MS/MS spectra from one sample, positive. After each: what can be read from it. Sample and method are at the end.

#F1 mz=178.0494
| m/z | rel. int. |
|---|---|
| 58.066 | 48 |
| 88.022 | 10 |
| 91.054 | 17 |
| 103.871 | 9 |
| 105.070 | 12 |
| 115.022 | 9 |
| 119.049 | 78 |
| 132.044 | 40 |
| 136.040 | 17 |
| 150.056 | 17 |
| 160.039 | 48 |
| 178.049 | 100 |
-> Composition C9H8NO3+; not identified further. It comes off at 1.7 min.
Fragment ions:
  91.054: C7H7+ (C2HNO3 lost)
  119.049: C8H7O+ (CHNO2 lost)
  132.044: C8H6NO+ (CH2O2 lost)
  136.040: C7H6NO2+ (C2H2O lost)
  160.039: C9H6NO2+ (H2O lost)
  178.049: precursor

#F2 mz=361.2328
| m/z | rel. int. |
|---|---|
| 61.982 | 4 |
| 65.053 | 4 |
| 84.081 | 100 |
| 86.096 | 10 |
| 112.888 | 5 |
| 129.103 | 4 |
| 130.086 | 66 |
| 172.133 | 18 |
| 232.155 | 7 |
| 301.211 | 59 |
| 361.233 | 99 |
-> C17H33N2O6+; most likely C17H32N2O6 as [M+H]+. No structure assigned. Likely class: Carboxylic acids and derivatives. It comes off at 1.7 min.
Fragment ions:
  84.081: C5H10N+
  86.096: C5H12N+
  129.103: C6H13N2O+
  130.086: C6H12NO2+
  172.133: C9H18NO2+
  232.155: C11H22NO4+
  301.211: C15H29N2O4+ (C2H4O2 lost)
  361.233: precursor

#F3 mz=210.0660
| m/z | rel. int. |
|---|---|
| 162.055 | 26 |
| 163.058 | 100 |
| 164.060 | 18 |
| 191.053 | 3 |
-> Not annotated. It comes off at 1.7 min.

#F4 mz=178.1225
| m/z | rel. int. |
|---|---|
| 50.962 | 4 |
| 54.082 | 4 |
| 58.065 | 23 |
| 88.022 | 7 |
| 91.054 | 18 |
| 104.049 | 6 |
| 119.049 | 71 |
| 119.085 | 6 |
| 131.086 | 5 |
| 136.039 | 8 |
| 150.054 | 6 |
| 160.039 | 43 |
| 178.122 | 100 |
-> C11H16NO+; most likely C11H15NO as [M+H]+. No structure assigned. It comes off at 1.8 min.
Fragment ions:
  58.065: C3H8N+
  91.054: C7H7+ (C4H9NO lost)
  104.049: C7H6N+ (C4H10O lost)
  119.049: C8H7O+ (C3H9N lost)
  119.085: C9H11+ (C2H5NO lost)
  131.086: C10H11+ (CH5NO lost)
  178.122: precursor

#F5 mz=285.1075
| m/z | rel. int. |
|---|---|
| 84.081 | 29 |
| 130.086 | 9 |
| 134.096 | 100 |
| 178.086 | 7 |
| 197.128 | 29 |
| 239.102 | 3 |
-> C12H17N2O6+ fits the precursor and fragments; [M+H]+ of C12H16N2O6. Structure not assigned. It comes off at 1.9 min.
Fragment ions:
  84.081: C5H10N+
  130.086: C6H12NO2+
  134.096: C9H12N+
  178.086: C10H12NO2+
  197.128: C10H17N2O2+ (C2O4 lost)

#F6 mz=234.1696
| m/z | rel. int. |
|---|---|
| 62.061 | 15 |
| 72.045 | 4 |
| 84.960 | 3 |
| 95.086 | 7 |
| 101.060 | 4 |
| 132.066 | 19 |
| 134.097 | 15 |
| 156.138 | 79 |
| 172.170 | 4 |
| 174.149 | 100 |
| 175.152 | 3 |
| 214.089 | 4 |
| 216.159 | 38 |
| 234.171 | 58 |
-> C11H24NO4+; most likely C11H23NO4 as [M+H]+. No structure assigned. It comes off at 1.9 min.
Fragment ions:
  62.061: C2H8NO+
  95.086: C7H11+
  132.066: C5H10NO3+
  134.097: C9H12N+
  156.138: C9H18NO+ (C2H6O3 lost)
  174.149: C9H20NO2+ (C2H4O2 lost)
  216.159: C11H22NO3+ (H2O lost)
  234.171: precursor
Ranked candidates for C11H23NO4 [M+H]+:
  CCCCCC(O)C(CC(=O)O)NCCO (in silico): 0.10
  none of these: 0.90

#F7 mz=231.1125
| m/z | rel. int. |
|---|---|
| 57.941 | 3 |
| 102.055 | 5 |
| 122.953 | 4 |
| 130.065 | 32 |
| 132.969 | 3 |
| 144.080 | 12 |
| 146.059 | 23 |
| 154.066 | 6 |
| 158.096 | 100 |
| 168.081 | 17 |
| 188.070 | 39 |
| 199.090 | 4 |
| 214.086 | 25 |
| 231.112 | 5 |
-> Level 2: Tetrahydroharman-3-carboxylic acid | C13H14N2O2 | [M+H]+ | CC1NC(C(=O)O)Cc2c1[nH]c1ccccc21. Compound class: Alkaloids and derivatives > Harmala alkaloids. It comes off at 1.9 min.
Fragment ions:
  102.055: C4H8NO2+
  130.065: C9H8N+ indolylmethyl (quinolinium)
  144.080: C10H10N+ (C3H5NO2 lost)
  146.059: C9H8NO+ (C4H7NO lost)
  154.066: C11H8N+ (C2H7NO2 lost)
  158.096: C11H12N+ (C2H3NO2 lost)
  168.081: C12H10N+ (CH5NO2 lost)
  188.070: C11H10NO2+ (C2H5N lost)
  214.086: C13H12NO2+ (NH3 lost)
  231.112: precursor

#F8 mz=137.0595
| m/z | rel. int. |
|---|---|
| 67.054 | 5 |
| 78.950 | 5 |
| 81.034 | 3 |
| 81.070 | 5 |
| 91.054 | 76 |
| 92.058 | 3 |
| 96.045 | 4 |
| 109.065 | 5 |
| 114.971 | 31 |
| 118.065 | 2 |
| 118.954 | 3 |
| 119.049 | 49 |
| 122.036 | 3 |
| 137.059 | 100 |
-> Composition C8H9O2+; not identified further. It comes off at 2.0 min.
Fragment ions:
  67.054: C5H7+ (C3H2O2 lost)
  81.034: C5H5O+ (C3H4O lost)
  81.070: C6H9+ (C2O2 lost)
  91.054: C7H7+ (CH2O2 lost)
  109.065: C7H9O+ (CO lost)
  119.049: C8H7O+ (H2O lost)
  137.059: precursor

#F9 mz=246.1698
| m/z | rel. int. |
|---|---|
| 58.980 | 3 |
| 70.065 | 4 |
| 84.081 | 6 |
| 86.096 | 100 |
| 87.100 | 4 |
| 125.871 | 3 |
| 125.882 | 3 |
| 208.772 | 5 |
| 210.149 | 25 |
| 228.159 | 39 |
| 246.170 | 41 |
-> Composition C12H24NO4+; not identified further. It comes off at 2.1 min.
Fragment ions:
  70.065: C4H8N+
  84.081: C5H10N+
  86.096: C5H12N+
  210.149: C12H20NO2+ (2 H2O lost)
  228.159: C12H22NO3+ (H2O lost)
  246.170: precursor

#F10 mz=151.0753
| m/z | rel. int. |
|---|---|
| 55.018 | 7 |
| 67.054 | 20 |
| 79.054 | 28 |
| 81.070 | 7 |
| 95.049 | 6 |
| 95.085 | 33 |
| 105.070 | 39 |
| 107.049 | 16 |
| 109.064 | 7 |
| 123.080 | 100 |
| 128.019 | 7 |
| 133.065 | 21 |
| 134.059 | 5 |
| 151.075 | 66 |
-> Composition C9H11O2+; not identified further. It comes off at 2.1 min.
Fragment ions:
  55.018: C3H3O+ (C6H8O lost)
  67.054: C5H7+ (C4H4O2 lost)
  79.054: C6H7+ (C3H4O2 lost)
  81.070: C6H9+ (C3H2O2 lost)
  95.049: C6H7O+ (C3H4O lost)
  95.085: C7H11+ (C2O2 lost)
  105.070: C8H9+ (CH2O2 lost)
  107.049: C7H7O+ (C2H4O lost)
  109.064: C7H9O+ (C2H2O lost)
  123.080: C8H11O+ (CO lost)
  133.065: C9H9O+ (H2O lost)
  151.075: precursor
Ranked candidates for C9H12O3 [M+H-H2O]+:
  4-(cyclopenten-1-yl)-4-oxobutanoic acid, O=C(O)CCC(=O)C1=CCCC1: 0.12
  3-(4-oxocyclohex-2-en-1-yl)propanoic acid, O=C(O)CCC1C=CC(=O)CC1: 0.08
  none of these: 0.80

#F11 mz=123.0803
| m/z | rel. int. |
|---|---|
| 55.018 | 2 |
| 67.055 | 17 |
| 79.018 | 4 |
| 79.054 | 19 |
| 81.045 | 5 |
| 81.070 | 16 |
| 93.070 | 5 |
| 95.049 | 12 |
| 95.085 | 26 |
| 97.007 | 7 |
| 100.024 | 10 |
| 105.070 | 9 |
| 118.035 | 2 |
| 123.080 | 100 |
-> Composition C8H11O+; not identified further. It comes off at 2.1 min.
Fragment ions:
  55.018: C3H3O+ (C5H8 lost)
  67.055: C5H7+ (C3H4O lost)
  79.018: C5H3O+ (C3H8 lost)
  79.054: C6H7+ (C2H4O lost)
  81.070: C6H9+ (C2H2O lost)
  93.070: C7H9+ (CH2O lost)
  95.049: C6H7O+ (C2H4 lost)
  95.085: C7H11+ (CO lost)
  105.070: C8H9+ (H2O lost)
  123.080: precursor

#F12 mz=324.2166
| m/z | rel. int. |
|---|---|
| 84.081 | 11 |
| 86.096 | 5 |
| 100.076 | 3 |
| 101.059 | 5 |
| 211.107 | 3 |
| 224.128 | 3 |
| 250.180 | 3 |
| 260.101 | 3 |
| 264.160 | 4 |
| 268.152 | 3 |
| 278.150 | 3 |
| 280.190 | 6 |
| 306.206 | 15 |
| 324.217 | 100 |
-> C18H30NO4+; most likely C18H29NO4 as [M+H]+. No structure assigned. It comes off at 2.1 min.
Fragment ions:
  84.081: C5H10N+
  86.096: C5H12N+
  100.076: C5H10NO+
  101.059: C5H9O2+
  224.128: C12H18NO3+
  250.180: C15H24NO2+ (C3H6O2 lost)
  264.160: C15H22NO3+ (C3H8O lost)
  278.150: C16H22O4+•
  280.190: C16H26NO3+ (C2H4O lost)
  306.206: C18H28NO3+ (H2O lost)
  324.217: precursor
Ranked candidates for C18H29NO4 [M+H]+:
  Cicloprolol, CC(C)NCC(O)COc1ccc(OCCOCC2CC2)cc1: 0.44
  Bufetolol, CC(C)(C)NCC(O)COc1ccccc1OCC1CCCO1: 0.06
  CCCCCC(O)C=CCN(C)CC(O)c1ccc(O)c(O)c1: 0.03
  none of these: 0.47

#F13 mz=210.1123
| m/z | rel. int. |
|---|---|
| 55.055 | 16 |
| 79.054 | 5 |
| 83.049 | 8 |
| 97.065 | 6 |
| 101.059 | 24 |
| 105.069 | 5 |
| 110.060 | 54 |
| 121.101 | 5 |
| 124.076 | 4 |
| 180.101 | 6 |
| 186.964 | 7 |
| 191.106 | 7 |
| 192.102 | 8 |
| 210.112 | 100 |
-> Composition C11H16NO3+; not identified further. It comes off at 2.2 min.
Fragment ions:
  55.055: C4H7+
  79.054: C6H7+
  83.049: C5H7O+
  97.065: C6H9O+
  101.059: C5H9O2+
  105.069: C8H9+
  110.060: C6H8NO+
  121.101: C9H13+ (C2H3NO3 lost)
  124.076: C7H10NO+ (C4H6O2 lost)
  180.101: C10H14NO2+ (CH2O lost)
  192.102: C11H14NO2+ (H2O lost)
  210.112: precursor

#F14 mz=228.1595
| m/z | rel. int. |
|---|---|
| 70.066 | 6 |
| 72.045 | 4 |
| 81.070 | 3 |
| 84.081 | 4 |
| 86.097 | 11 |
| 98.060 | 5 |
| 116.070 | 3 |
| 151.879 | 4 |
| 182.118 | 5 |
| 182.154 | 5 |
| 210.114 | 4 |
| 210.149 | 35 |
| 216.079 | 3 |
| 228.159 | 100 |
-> Composition C12H22NO3+; not identified further. It comes off at 2.2 min.
Fragment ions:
  70.066: C4H8N+
  72.045: C3H6NO+
  81.070: C6H9+
  84.081: C5H10N+
  86.097: C5H12N+
  98.060: C5H8NO+
  116.070: C5H10NO2+
  182.118: C10H16NO2+ (C2H6O lost)
  182.154: C11H20NO+ (CH2O2 lost)
  210.149: C12H20NO2+ (H2O lost)
  228.159: precursor

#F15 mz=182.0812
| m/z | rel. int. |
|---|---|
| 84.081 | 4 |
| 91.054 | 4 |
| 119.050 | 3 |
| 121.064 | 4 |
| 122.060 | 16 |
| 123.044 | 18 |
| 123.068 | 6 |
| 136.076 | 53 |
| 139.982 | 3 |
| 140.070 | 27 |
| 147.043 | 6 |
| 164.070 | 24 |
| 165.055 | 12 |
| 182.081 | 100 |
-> C9H12NO3+; most likely C9H11NO3 as [M+H]+. No structure assigned. It comes off at 2.2 min.
Fragment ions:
  84.081: C5H10N+ (C4H2O3 lost)
  91.054: C7H7+ (C2H5NO3 lost)
  119.050: C8H7O+ (CH5NO2 lost)
  121.064: C8H9O+ (CH3NO2 lost)
  122.060: C7H8NO+ (C2H4O2 lost)
  123.044: C7H7O2+ (C2H5NO lost)
  123.068: C7H9NO+•
  136.076: C8H10NO+ (CH2O2 lost)
  140.070: C7H10NO2+ (C2H2O lost)
  147.043: C9H7O2+ (H2O + NH3 lost)
  164.070: C9H10NO2+ (H2O lost)
  165.055: C9H9O3+ (NH3 lost)
  182.081: precursor

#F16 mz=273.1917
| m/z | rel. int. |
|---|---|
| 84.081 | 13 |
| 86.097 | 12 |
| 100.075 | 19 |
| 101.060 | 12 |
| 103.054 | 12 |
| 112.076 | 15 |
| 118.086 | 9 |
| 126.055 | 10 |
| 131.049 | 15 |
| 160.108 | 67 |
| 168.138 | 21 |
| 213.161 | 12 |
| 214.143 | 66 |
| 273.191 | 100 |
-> C12H25N4O3+; most likely C12H24N4O3 as [M+H]+. No structure assigned. Likely class: Carboxylic acids and derivatives. It comes off at 2.2 min.
Fragment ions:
  84.081: C5H10N+
  86.097: C5H12N+
  100.075: C5H10NO+
  101.060: C5H9O2+
  103.054: C8H7+
  112.076: C6H10NO+
  118.086: C5H12NO2+
  126.055: C6H8NO2+
  131.049: C9H7O+
  160.108: C6H14N3O2+
  168.138: C10H18NO+
  214.143: C11H20NO3+ (CH5N3 lost)
  273.191: precursor
Ranked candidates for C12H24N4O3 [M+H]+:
  CCC(C)C(NC(=O)CCCCNC(=N)N)C(=O)O (in silico): 0.13
  CC(C)CC(NC(=O)CCCCNC(=N)N)C(=O)O (in silico): 0.08
  none of these: 0.79

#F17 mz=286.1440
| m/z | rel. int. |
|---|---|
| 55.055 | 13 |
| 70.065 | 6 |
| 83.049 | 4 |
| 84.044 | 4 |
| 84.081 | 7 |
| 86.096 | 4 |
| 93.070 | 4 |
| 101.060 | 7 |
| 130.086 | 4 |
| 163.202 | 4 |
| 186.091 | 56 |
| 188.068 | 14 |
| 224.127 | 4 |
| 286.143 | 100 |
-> Composition C17H20NO3+; not identified further. It comes off at 2.2 min.
Fragment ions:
  55.055: C4H7+
  70.065: C4H8N+
  83.049: C5H7O+
  84.044: C4H6NO+
  84.081: C5H10N+
  86.096: C5H12N+
  93.070: C7H9+
  101.060: C5H9O2+
  130.086: C6H12NO2+
  186.091: C12H12NO+
  286.143: precursor

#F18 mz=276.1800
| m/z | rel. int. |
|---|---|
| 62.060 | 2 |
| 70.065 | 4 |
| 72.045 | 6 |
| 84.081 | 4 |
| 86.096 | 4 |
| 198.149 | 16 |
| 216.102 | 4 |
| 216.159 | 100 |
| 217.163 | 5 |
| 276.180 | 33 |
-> C13H26NO5+; most likely C13H25NO5 as [M+H]+. No structure assigned. It comes off at 2.2 min.
Fragment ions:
  72.045: C3H6NO+
  86.096: C5H12N+
  198.149: C11H20NO2+ (C2H6O3 lost)
  216.159: C11H22NO3+ (C2H4O2 lost)
  276.180: precursor

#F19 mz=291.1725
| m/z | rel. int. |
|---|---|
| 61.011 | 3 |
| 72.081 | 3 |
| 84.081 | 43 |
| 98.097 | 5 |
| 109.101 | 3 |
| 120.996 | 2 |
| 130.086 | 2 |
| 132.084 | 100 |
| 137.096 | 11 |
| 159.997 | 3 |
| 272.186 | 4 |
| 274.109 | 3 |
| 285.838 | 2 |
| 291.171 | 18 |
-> C13H27N2O3S+; most likely C13H26N2O3S as [M+H]+. No structure assigned. Likely class: Carboxylic acids and derivatives. It comes off at 2.2 min.
Fragment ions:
  84.081: C5H10N+
  98.097: C6H12N+
  132.084: C6H14NS+
  137.096: C9H13O+
  291.171: precursor

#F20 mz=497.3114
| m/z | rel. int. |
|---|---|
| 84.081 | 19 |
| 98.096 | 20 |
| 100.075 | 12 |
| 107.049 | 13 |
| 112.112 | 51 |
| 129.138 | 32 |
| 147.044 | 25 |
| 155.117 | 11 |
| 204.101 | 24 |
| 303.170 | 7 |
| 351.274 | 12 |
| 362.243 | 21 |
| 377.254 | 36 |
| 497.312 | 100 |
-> C28H41N4O4+; most likely C28H40N4O4 as [M+H]+. No structure assigned. It comes off at 2.2 min.
Fragment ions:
  84.081: C5H10N+
  98.096: C6H12N+
  100.075: C5H10NO+
  107.049: C7H7O+
  112.112: C7H14N+
  129.138: C7H17N2+
  147.044: C9H7O2+
  155.117: C8H15N2O+
  204.101: C12H14NO2+
  303.170: C17H23N2O3+
  351.274: C19H35N4O2+
  362.243: C20H32N3O3+
  377.254: C20H33N4O3+
  497.312: precursor
Ranked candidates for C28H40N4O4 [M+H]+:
  O=C1CC(c2ccc(O)cc2)NCCCNCCCCN(C(=O)CCc2ccc(O)cc2)CCCN1 (in silico): 0.20
  none of these: 0.80

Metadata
Source: Mus musculus
Mass spectrometer: Q Exactive
Treatment: BBS (control)
Sleep: ad libitum
Strain: C57BL/6N
Time: post stress
Material: stool
Latitude and longitude as deposited: 42.06 N, 87.67 W
Method: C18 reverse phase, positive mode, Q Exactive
Extract: methanol-water (1:1)
Study: ONR Primary - Stool
